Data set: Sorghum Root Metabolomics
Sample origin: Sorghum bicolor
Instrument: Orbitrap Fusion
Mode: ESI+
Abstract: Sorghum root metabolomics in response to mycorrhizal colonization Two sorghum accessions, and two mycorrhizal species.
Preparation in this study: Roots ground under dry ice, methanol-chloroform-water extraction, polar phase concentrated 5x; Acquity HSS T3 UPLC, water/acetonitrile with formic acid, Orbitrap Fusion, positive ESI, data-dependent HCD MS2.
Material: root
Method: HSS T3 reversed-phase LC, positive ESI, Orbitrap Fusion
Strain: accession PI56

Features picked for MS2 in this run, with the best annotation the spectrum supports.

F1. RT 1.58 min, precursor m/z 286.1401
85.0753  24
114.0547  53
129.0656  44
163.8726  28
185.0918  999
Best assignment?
Ion formula C12H20N3O5+; adduct and structure open. Class: Carboxylic acids and derivatives.
Peaks: 114.0547 C5H8NO2+; 129.0656 C5H9N2O2+; 185.0918 C8H13N2O3+
Chance of each structure for C12H21N3O6 [M+H-H2O]+: Nicotianamine, NC(CCNC(CCN1CCC1C(=O)O)C(=O)O)C(=O)O (30%); something else (70%)

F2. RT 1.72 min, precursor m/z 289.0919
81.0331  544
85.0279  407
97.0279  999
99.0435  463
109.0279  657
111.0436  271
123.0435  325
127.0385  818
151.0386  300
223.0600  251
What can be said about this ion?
Ion formula C12H17O8+; adduct and structure open.
Peaks: 81.0331 C5H5O+; 85.0279 C4H5O2+; 97.0279 C5H5O2+; 99.0435 C5H7O2+; 109.0279 C6H5O2+; 111.0436 C6H7O2+; 123.0435 C7H7O2+; 127.0385 C6H7O3+; 151.0386 C8H7O3+; 223.0600 C11H11O5+ loss of CH6O3

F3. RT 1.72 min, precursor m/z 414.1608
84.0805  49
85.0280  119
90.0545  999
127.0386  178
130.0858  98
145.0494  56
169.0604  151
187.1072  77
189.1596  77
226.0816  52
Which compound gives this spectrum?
Likely formula C15H27NO12 ([M+H]+, ion C15H28NO12+).
Peaks: 84.0805 C5H10N+; 85.0280 C4H5O2+; 90.0545 C3H8NO2+; 127.0386 C6H7O3+; 130.0858 C6H12NO2+; 145.0494 C6H9O4+

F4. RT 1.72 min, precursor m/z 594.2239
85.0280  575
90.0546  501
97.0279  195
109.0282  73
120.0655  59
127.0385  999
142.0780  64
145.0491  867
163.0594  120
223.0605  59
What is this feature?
Ion formula C21H40NO18+; adduct and structure open. Class: Organooxygen compounds.
Peaks: 85.0280 C4H5O2+; 97.0279 C5H5O2+; 109.0282 C6H5O2+; 127.0385 C6H7O3+; 145.0491 C6H9O4+; 163.0594 C6H11O5+

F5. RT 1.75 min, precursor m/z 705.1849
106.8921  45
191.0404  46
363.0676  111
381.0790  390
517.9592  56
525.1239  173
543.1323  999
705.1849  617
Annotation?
Likely formula C27H38O20 ([M+Na]+, ion C27H38NaO20+).
Peaks: 363.0676 C15H16NaO9+; 381.0790 C15H18NaO10+; 543.1323 C23H27O15+; 705.1849 C27H38NaO20+ precursor

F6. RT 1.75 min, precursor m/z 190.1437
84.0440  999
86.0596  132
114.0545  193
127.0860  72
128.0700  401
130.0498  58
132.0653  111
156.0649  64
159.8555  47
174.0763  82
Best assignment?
Ion formula C9H20NO3+; adduct and structure open. Class: Carboxylic acids and derivatives.
Peaks: 84.0440 C4H6NO+; 86.0596 C4H8NO+; 128.0700 C6H10NO2+ loss of C3H10O; 132.0653 C5H10NO3+ loss of C4H10
Chance of each structure for C9H19NO3 [M+H]+: CCCC(C)NC(C(=O)O)C(C)O (28%); something else (72%)

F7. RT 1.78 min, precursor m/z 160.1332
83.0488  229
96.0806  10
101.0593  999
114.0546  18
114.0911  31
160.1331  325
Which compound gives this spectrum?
Ion formula C8H18NO2+; adduct and structure open.
Peaks: 83.0488 C5H7O+ loss of C3H11NO; 101.0593 C5H9O2+ loss of C3H9N; 160.1331 C8H18NO2+ precursor
Chance of each structure for C8H18NO2 [M]+: (2-hydroxy-4-oxopentyl)-trimethylazanium, CC(=O)CC(O)C[N+](C)(C)C (46%); something else (54%)

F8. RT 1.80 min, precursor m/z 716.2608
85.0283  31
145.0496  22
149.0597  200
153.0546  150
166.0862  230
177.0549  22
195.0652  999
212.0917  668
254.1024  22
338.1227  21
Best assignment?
Tentative composition C28H46NO20+.
Peaks: 149.0597 C9H9O2+; 153.0546 C8H9O3+; 166.0862 C9H12NO2+; 195.0652 C10H11O4+; 212.0917 C10H14NO4+
